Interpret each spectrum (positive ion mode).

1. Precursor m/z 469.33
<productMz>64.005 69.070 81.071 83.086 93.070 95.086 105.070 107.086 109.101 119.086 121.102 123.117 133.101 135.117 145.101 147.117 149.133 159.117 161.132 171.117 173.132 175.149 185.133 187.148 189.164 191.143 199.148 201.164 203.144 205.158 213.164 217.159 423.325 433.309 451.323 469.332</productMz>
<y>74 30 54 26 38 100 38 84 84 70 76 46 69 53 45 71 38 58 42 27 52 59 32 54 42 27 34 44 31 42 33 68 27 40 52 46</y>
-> C30H44O4, [M+H]+: C1(C)(C)C(=O)CCC2(C)C1CCC1(C)C2C(=O)CC2=C3CC(C)(C(=O)O)CCC3(C)CCC21C or an isomer (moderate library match). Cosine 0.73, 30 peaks. Retention time: 5.8 min.
Fragment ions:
  469.332 = precursor
  451.323 = C30H43O3+ (H2O lost)
  423.325 = C29H43O2+ (CH2O2 lost)
  217.159 = C15H21O+
  199.148 = C15H19+
  189.164 = C14H21+
  187.148 = C14H19+
  175.149 = C13H19+
  173.132 = C13H17+
  171.117 = C13H15+
  161.132 = C12H17+
  159.117 = C12H15+
  145.101 = C11H13+
  119.086 = C9H11+
  109.101 = C8H13+
  107.086 = C8H11+
  105.070 = C8H9+
  95.086 = C7H11+
  93.070 = C7H9+
  81.071 = C6H9+
  69.070 = C5H9+

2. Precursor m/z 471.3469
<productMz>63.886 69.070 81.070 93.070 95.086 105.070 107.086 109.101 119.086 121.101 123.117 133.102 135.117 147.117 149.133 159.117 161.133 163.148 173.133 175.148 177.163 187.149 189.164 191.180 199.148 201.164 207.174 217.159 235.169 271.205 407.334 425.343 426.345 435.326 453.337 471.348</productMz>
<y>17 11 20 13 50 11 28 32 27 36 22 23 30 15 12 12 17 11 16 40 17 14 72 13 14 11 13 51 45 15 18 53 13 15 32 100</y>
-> Formula C30H46O4, ion [M+H]+. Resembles enoxolone (CC1(C(=O)O)CCC2(C)CCC3(C)C(=CC(=O)C4C5(C)CCC(O)C(C)(C)C5CCC43C)C2C1) but not peak for peak; possibly an isomer. Ambiguous: CC1(C(=O)O)CCC2(C)CCC3(C)C(=C2C1)CC(=O)C1C2(C)CCC(O)C(C)(C)C2CCC13C fits too. Retention time: 5.8 min.
Fragment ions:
  471.348 = precursor
  453.337 = C30H45O3+ (H2O lost)
  425.343 = C29H45O2+ (CH2O2 lost)
  407.334 = C29H43O+ (CH2O2 + H2O lost)
  271.205 = C19H27O+
  235.169 = C15H23O2+
  217.159 = C15H21O+
  199.148 = C15H19+
  191.180 = C14H23+
  189.164 = C14H21+
  177.163 = C13H21+
  175.148 = C13H19+
  173.133 = C13H17+
  161.133 = C12H17+
  119.086 = C9H11+
  109.101 = C8H13+
  107.086 = C8H11+
  95.086 = C7H11+
  93.070 = C7H9+
  81.070 = C6H9+

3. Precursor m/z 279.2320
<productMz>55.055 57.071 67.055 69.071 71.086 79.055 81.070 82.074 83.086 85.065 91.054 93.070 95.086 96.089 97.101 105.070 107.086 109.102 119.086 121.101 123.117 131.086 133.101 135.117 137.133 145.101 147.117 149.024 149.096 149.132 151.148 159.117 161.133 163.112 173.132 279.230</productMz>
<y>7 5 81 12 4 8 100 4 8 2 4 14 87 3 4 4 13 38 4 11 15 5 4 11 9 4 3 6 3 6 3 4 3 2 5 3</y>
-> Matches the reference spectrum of FA 18:2;O: C18H32O3, ion [M+H-H2O]+. Retention time: 5.8 min.
Fragment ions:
  279.230 = precursor
  163.112 = C11H15O+
  151.148 = C11H19+
  149.096 = C10H13O+
  145.101 = C11H13+
  137.133 = C10H17+
  131.086 = C10H11+
  119.086 = C9H11+
  109.102 = C8H13+
  107.086 = C8H11+
  105.070 = C8H9+
  97.101 = C7H13+
  95.086 = C7H11+
  93.070 = C7H9+
  91.054 = C7H7+
  85.065 = C5H9O+
  83.086 = C6H11+
  81.070 = C6H9+
  79.055 = C6H7+
  71.086 = C5H11+
  69.071 = C5H9+
  67.055 = C5H7+
  57.071 = C4H9+
  55.055 = C4H7+

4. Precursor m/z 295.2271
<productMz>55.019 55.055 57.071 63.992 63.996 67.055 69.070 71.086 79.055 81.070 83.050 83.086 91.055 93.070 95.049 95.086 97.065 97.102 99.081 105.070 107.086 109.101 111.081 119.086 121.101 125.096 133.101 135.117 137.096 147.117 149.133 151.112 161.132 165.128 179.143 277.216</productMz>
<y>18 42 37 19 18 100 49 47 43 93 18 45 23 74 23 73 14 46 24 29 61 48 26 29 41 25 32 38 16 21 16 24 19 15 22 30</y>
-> Lipid FA 18:3;O (C18H30O3, [M+H]+), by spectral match. Only the carbons, unsaturation and extra oxygens of the chain are known. Retention time: 5.8 min.
Fragment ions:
  277.216 = C18H29O2+ (H2O lost)
  179.143 = C12H19O+
  165.128 = C11H17O+
  161.132 = C12H17+
  151.112 = C10H15O+
  137.096 = C9H13O+
  125.096 = C8H13O+
  119.086 = C9H11+
  109.101 = C8H13+
  107.086 = C8H11+
  105.070 = C8H9+
  99.081 = C6H11O+
  97.102 = C7H13+
  97.065 = C6H9O+
  95.086 = C7H11+
  95.049 = C6H7O+
  93.070 = C7H9+
  91.055 = C7H7+
  83.086 = C6H11+
  83.050 = C5H7O+
  81.070 = C6H9+
  79.055 = C6H7+
  71.086 = C5H11+
  69.070 = C5H9+
  67.055 = C5H7+
  57.071 = C4H9+
  55.055 = C4H7+

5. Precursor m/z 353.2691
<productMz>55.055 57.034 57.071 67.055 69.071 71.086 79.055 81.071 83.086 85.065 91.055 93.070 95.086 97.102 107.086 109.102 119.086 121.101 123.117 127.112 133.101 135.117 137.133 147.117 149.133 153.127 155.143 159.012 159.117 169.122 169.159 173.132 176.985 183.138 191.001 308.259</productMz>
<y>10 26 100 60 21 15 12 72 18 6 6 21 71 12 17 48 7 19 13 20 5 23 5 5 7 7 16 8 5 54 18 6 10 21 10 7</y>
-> [M+H]+ of C21H36O4. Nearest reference: MG 18:3; the fit is partial. The chain is known only by its carbons and double bonds. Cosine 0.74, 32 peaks. Retention time: 5.8 min.
Fragment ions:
  173.132 = C13H17+
  159.117 = C12H15+
  137.133 = C10H17+
  119.086 = C9H11+
  109.102 = C8H13+
  107.086 = C8H11+
  97.102 = C7H13+
  95.086 = C7H11+
  93.070 = C7H9+
  91.055 = C7H7+
  85.065 = C5H9O+
  83.086 = C6H11+
  81.071 = C6H9+
  79.055 = C6H7+
  69.071 = C5H9+
  67.055 = C5H7+
  57.071 = C4H9+
  57.034 = C3H5O+
  55.055 = C4H7+

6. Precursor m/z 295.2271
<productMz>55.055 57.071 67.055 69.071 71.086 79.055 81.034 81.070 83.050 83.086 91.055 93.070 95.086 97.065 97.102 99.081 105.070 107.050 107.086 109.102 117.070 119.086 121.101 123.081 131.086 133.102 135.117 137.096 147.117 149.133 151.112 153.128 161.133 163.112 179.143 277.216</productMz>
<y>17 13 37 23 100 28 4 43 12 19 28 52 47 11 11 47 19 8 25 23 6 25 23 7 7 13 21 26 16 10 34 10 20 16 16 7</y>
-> [M+H]+ of FA 18:3;O, C18H30O3; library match, given at the level the spectrum supports. Retention time: 5.9 min.
Fragment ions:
  277.216 = C18H29O2+ (H2O lost)
  179.143 = C12H19O+
  163.112 = C11H15O+
  161.133 = C12H17+
  153.128 = C10H17O+
  151.112 = C10H15O+
  137.096 = C9H13O+
  131.086 = C10H11+
  123.081 = C8H11O+
  119.086 = C9H11+
  117.070 = C9H9+
  109.102 = C8H13+
  107.086 = C8H11+
  107.050 = C7H7O+
  105.070 = C8H9+
  99.081 = C6H11O+
  97.102 = C7H13+
  97.065 = C6H9O+
  95.086 = C7H11+
  93.070 = C7H9+
  91.055 = C7H7+
  83.086 = C6H11+
  83.050 = C5H7O+
  81.070 = C6H9+
  81.034 = C5H5O+
  79.055 = C6H7+
  71.086 = C5H11+
  69.071 = C5H9+
  67.055 = C5H7+
  57.071 = C4H9+
  55.055 = C4H7+

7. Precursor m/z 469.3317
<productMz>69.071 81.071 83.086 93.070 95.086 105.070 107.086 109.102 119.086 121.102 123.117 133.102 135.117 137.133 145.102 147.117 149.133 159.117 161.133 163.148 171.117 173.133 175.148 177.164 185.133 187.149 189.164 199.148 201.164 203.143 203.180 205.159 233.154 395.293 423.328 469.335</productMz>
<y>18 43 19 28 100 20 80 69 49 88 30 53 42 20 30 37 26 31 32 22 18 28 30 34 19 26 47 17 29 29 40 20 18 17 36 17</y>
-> C30H44O4, [M+H]+: CC1(C(=O)O)CCC2(C)CCC3(C)C(=C2C1)CC(=O)C1C2(C)CCC(=O)C(C)(C)C2CCC13C or an isomer (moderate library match). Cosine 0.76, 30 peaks. Retention time: 5.9 min.
Fragment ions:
  469.335 = precursor
  423.328 = C29H43O2+ (CH2O2 lost)
  199.148 = C15H19+
  189.164 = C14H21+
  187.149 = C14H19+
  177.164 = C13H21+
  175.148 = C13H19+
  173.133 = C13H17+
  171.117 = C13H15+
  163.148 = C12H19+
  161.133 = C12H17+
  159.117 = C12H15+
  145.102 = C11H13+
  119.086 = C9H11+
  109.102 = C8H13+
  107.086 = C8H11+
  105.070 = C8H9+
  95.086 = C7H11+
  93.070 = C7H9+
  81.071 = C6H9+
  69.071 = C5H9+

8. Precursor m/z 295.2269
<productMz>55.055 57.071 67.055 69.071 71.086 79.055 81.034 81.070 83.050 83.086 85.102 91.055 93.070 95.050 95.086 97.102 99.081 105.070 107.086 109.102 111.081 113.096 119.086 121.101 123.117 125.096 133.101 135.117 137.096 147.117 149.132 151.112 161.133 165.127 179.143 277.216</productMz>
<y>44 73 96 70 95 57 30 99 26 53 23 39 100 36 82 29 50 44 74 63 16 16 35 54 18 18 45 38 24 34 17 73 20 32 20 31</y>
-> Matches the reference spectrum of FA 18:3;O: C18H30O3, ion [M+H]+. Only the carbons, unsaturation and extra oxygens of the chain are known. Retention time: 5.9 min.
Fragment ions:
  277.216 = C18H29O2+ (H2O lost)
  179.143 = C12H19O+
  165.127 = C11H17O+
  161.133 = C12H17+
  151.112 = C10H15O+
  137.096 = C9H13O+
  125.096 = C8H13O+
  119.086 = C9H11+
  113.096 = C7H13O+
  109.102 = C8H13+
  107.086 = C8H11+
  105.070 = C8H9+
  99.081 = C6H11O+
  97.102 = C7H13+
  95.086 = C7H11+
  95.050 = C6H7O+
  93.070 = C7H9+
  91.055 = C7H7+
  85.102 = C6H13+
  83.086 = C6H11+
  83.050 = C5H7O+
  81.070 = C6H9+
  81.034 = C5H5O+
  79.055 = C6H7+
  71.086 = C5H11+
  69.071 = C5H9+
  67.055 = C5H7+
  57.071 = C4H9+
  55.055 = C4H7+

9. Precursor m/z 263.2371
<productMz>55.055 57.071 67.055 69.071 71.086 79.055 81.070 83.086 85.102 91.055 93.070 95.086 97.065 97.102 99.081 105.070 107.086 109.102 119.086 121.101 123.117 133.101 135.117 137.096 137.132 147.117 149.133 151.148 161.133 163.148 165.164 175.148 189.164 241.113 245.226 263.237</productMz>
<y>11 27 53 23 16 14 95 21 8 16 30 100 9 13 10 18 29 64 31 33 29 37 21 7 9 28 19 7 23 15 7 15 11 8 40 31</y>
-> C18H32O2, seen as [M+H-H2O]+: FA 18:2. The chain is known only by its carbons and double bonds. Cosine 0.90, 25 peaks. Retention time: 6.0 min.
Fragment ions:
  263.237 = precursor
  175.148 = C13H19+ (C5H12O lost)
  161.133 = C12H17+
  137.132 = C10H17+
  137.096 = C9H13O+
  119.086 = C9H11+
  109.102 = C8H13+
  107.086 = C8H11+
  105.070 = C8H9+
  99.081 = C6H11O+
  97.102 = C7H13+
  97.065 = C6H9O+
  95.086 = C7H11+
  93.070 = C7H9+
  91.055 = C7H7+
  83.086 = C6H11+
  81.070 = C6H9+
  79.055 = C6H7+
  71.086 = C5H11+
  69.071 = C5H9+
  67.055 = C5H7+
  57.071 = C4H9+
  55.055 = C4H7+

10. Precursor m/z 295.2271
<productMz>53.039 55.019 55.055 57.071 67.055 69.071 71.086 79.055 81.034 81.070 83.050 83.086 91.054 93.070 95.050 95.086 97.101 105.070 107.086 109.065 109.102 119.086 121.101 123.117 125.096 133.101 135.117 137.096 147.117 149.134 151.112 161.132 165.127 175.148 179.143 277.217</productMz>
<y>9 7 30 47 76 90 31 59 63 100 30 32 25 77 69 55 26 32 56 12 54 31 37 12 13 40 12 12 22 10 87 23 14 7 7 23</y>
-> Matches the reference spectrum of FA 18:3;O: C18H30O3, ion [M+H]+. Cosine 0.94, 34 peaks. Retention time: 6.0 min.
Fragment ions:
  277.217 = C18H29O2+ (H2O lost)
  179.143 = C12H19O+
  165.127 = C11H17O+
  161.132 = C12H17+
  151.112 = C10H15O+
  137.096 = C9H13O+
  125.096 = C8H13O+
  119.086 = C9H11+
  109.102 = C8H13+
  109.065 = C7H9O+
  107.086 = C8H11+
  105.070 = C8H9+
  97.101 = C7H13+
  95.086 = C7H11+
  95.050 = C6H7O+
  93.070 = C7H9+
  91.054 = C7H7+
  83.086 = C6H11+
  83.050 = C5H7O+
  81.070 = C6H9+
  81.034 = C5H5O+
  79.055 = C6H7+
  71.086 = C5H11+
  69.071 = C5H9+
  67.055 = C5H7+
  57.071 = C4H9+
  55.055 = C4H7+
  55.019 = C3H3O+

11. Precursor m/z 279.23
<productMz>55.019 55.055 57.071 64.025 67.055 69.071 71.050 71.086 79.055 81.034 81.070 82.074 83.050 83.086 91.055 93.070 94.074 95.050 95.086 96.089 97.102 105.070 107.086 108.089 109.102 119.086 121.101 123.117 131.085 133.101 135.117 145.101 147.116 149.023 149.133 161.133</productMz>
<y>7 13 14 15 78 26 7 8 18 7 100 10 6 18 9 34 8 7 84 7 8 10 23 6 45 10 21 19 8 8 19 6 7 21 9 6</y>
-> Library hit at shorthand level: FA 18:2;O | C18H32O3 | [M+H-H2O]+. Only the carbons, unsaturation and extra oxygens of the chain are known. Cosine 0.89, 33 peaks. Retention time: 6.0 min.
Fragment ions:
  145.101 = C11H13+
  131.085 = C10H11+
  119.086 = C9H11+
  109.102 = C8H13+
  107.086 = C8H11+
  105.070 = C8H9+
  97.102 = C7H13+
  95.086 = C7H11+
  93.070 = C7H9+
  91.055 = C7H7+
  83.086 = C6H11+
  83.050 = C5H7O+
  81.070 = C6H9+
  79.055 = C6H7+
  71.086 = C5H11+
  71.050 = C4H7O+
  69.071 = C5H9+
  67.055 = C5H7+
  57.071 = C4H9+
  55.055 = C4H7+

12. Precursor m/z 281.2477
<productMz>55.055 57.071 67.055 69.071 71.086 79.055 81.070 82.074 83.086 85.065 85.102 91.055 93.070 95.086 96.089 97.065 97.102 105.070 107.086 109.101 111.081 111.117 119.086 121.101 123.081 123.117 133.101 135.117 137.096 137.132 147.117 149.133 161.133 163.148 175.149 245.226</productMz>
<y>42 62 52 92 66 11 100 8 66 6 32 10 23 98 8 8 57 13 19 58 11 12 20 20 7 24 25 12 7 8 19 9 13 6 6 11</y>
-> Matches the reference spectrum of FA 18:2: C18H32O2, ion [M+H]+. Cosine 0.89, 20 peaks. Retention time: 6.0 min.
Fragment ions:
  137.132 = C10H17+
  137.096 = C9H13O+
  123.081 = C8H11O+
  119.086 = C9H11+
  111.117 = C8H15+
  111.081 = C7H11O+
  109.101 = C8H13+
  107.086 = C8H11+
  105.070 = C8H9+
  97.102 = C7H13+
  97.065 = C6H9O+
  95.086 = C7H11+
  93.070 = C7H9+
  91.055 = C7H7+
  85.065 = C5H9O+
  83.086 = C6H11+
  81.070 = C6H9+
  79.055 = C6H7+
  71.086 = C5H11+
  69.071 = C5H9+
  67.055 = C5H7+
  57.071 = C4H9+
  55.055 = C4H7+

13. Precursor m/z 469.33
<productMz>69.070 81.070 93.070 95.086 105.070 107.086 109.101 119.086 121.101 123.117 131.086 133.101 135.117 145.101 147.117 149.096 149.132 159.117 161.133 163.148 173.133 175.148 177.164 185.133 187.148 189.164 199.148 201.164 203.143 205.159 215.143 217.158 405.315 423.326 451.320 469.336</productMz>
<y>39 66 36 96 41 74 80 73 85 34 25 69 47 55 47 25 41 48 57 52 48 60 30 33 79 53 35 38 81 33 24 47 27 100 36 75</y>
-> Level 3: C30H44O4 | [M+H]+ | O=C1CC2=C3CC(C)(C(=O)O)CCC3(C)CCC2(C)C2(C)CCC3C(C)(C)C(=O)CCC3(C)C12 or isomer. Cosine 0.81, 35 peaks. Retention time: 6.0 min.
Fragment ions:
  469.336 = precursor
  451.320 = C30H43O3+ (H2O lost)
  423.326 = C29H43O2+ (CH2O2 lost)
  217.158 = C15H21O+
  215.143 = C15H19O+
  199.148 = C15H19+
  189.164 = C14H21+
  187.148 = C14H19+
  177.164 = C13H21+
  175.148 = C13H19+
  173.133 = C13H17+
  163.148 = C12H19+
  161.133 = C12H17+
  159.117 = C12H15+
  149.096 = C10H13O+
  145.101 = C11H13+
  131.086 = C10H11+
  119.086 = C9H11+
  109.101 = C8H13+
  107.086 = C8H11+
  105.070 = C8H9+
  95.086 = C7H11+
  93.070 = C7H9+
  81.070 = C6H9+
  69.070 = C5H9+

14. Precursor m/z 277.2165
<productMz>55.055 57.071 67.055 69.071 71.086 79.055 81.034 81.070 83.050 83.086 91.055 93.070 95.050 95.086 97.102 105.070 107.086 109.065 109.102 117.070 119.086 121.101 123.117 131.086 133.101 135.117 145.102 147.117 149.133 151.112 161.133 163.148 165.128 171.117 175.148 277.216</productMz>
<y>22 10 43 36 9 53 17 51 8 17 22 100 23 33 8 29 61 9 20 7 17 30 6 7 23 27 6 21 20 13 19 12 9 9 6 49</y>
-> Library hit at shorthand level: FA 18:4 | C18H28O2 | [M+H]+. Double-bond position and branching are not determined. Possibly an in-source product of scan 10. Retention time: 6.0 min.
Fragment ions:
  277.216 = precursor
  175.148 = C13H19+
  165.128 = C11H17O+
  163.148 = C12H19+
  161.133 = C12H17+
  151.112 = C10H15O+
  145.102 = C11H13+
  131.086 = C10H11+
  119.086 = C9H11+
  109.102 = C8H13+
  109.065 = C7H9O+
  107.086 = C8H11+
  105.070 = C8H9+
  97.102 = C7H13+
  95.086 = C7H11+
  95.050 = C6H7O+
  93.070 = C7H9+
  91.055 = C7H7+
  83.086 = C6H11+
  83.050 = C5H7O+
  81.070 = C6H9+
  81.034 = C5H5O+
  79.055 = C6H7+
  71.086 = C5H11+
  69.071 = C5H9+
  67.055 = C5H7+
  57.071 = C4H9+
  55.055 = C4H7+

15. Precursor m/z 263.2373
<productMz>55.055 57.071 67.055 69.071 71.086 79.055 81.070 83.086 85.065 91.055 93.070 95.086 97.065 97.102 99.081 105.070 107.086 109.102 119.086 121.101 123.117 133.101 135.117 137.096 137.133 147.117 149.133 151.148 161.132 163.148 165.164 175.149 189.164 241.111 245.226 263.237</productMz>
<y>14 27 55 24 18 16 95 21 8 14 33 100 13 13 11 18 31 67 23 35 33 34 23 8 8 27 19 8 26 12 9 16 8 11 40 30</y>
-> Lipid FA 18:2 (C18H32O2, [M+H-H2O]+), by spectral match. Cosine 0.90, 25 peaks. Retention time: 6.0 min.
Fragment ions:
  263.237 = precursor
  175.149 = C13H19+ (C5H12O lost)
  161.132 = C12H17+
  137.133 = C10H17+
  137.096 = C9H13O+
  119.086 = C9H11+
  109.102 = C8H13+
  107.086 = C8H11+
  105.070 = C8H9+
  99.081 = C6H11O+
  97.102 = C7H13+
  97.065 = C6H9O+
  95.086 = C7H11+
  93.070 = C7H9+
  91.055 = C7H7+
  85.065 = C5H9O+
  83.086 = C6H11+
  81.070 = C6H9+
  79.055 = C6H7+
  71.086 = C5H11+
  69.071 = C5H9+
  67.055 = C5H7+
  57.071 = C4H9+
  55.055 = C4H7+

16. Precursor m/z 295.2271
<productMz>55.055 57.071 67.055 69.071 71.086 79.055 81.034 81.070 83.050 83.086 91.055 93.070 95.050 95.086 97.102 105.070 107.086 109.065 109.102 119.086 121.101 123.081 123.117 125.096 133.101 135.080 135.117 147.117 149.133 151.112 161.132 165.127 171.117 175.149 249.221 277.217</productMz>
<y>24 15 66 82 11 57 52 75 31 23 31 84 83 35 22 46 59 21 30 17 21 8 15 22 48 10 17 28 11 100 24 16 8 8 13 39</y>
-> [M+H]+ of FA 18:3;O, C18H30O3; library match, given at the level the spectrum supports. Only the carbons, unsaturation and extra oxygens of the chain are known. Retention time: 6.0 min.
Fragment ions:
  277.217 = C18H29O2+ (H2O lost)
  249.221 = C17H29O+ (CH2O2 lost)
  175.149 = C13H19+
  165.127 = C11H17O+
  161.132 = C12H17+
  151.112 = C10H15O+
  135.080 = C9H11O+
  125.096 = C8H13O+
  123.081 = C8H11O+
  119.086 = C9H11+
  109.102 = C8H13+
  109.065 = C7H9O+
  107.086 = C8H11+
  105.070 = C8H9+
  97.102 = C7H13+
  95.086 = C7H11+
  95.050 = C6H7O+
  93.070 = C7H9+
  91.055 = C7H7+
  83.086 = C6H11+
  83.050 = C5H7O+
  81.070 = C6H9+
  81.034 = C5H5O+
  79.055 = C6H7+
  71.086 = C5H11+
  69.071 = C5H9+
  67.055 = C5H7+
  57.071 = C4H9+
  55.055 = C4H7+

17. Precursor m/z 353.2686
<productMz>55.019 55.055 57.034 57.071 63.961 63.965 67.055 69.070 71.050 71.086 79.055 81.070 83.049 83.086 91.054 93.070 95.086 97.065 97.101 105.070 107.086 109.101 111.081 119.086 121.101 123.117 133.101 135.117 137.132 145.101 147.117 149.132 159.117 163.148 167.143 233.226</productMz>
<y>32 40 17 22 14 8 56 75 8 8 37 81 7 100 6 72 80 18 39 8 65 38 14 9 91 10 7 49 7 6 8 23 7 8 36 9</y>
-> [M+H]+ of C21H36O4. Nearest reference: MG 18:3; the fit is partial. The chain is known only by its carbons and double bonds. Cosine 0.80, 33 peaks. Retention time: 6.1 min.
Fragment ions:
  233.226 = C17H29+
  163.148 = C12H19+
  159.117 = C12H15+
  145.101 = C11H13+
  137.132 = C10H17+
  119.086 = C9H11+
  111.081 = C7H11O+
  109.101 = C8H13+
  107.086 = C8H11+
  105.070 = C8H9+
  97.101 = C7H13+
  95.086 = C7H11+
  93.070 = C7H9+
  91.054 = C7H7+
  83.086 = C6H11+
  81.070 = C6H9+
  79.055 = C6H7+
  71.050 = C4H7O+
  69.070 = C5H9+
  67.055 = C5H7+
  57.071 = C4H9+
  57.034 = C3H5O+
  55.055 = C4H7+

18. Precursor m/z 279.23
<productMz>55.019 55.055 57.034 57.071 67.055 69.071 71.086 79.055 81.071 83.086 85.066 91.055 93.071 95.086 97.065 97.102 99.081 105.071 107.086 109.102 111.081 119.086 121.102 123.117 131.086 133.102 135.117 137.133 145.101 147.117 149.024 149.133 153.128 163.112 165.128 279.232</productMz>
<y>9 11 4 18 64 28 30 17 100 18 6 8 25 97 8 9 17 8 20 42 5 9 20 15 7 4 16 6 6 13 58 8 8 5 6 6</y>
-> Lipid FA 18:2;O (C18H32O3, [M+H-H2O]+), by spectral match. Retention time: 6.1 min.
Fragment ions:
  279.232 = precursor
  165.128 = C11H17O+
  163.112 = C11H15O+
  153.128 = C10H17O+
  145.101 = C11H13+
  137.133 = C10H17+
  131.086 = C10H11+
  119.086 = C9H11+
  111.081 = C7H11O+
  109.102 = C8H13+
  107.086 = C8H11+
  105.071 = C8H9+
  99.081 = C6H11O+
  97.102 = C7H13+
  97.065 = C6H9O+
  95.086 = C7H11+
  93.071 = C7H9+
  91.055 = C7H7+
  85.066 = C5H9O+
  83.086 = C6H11+
  81.071 = C6H9+
  79.055 = C6H7+
  71.086 = C5H11+
  69.071 = C5H9+
  67.055 = C5H7+
  57.071 = C4H9+
  55.055 = C4H7+

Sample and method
Species: Euphorbiaceae
Mass spectrometer: Q-Exactive Plus
Preparation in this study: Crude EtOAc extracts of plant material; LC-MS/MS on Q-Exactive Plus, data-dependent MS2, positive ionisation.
Method: Q-Exactive Plus, ddMS2, positive mode
Extract: ethyl acetate
Setting: New Caledonia
Material: plant crude extract
Title: New Caledonian Euphorbiaceae part2
Accession: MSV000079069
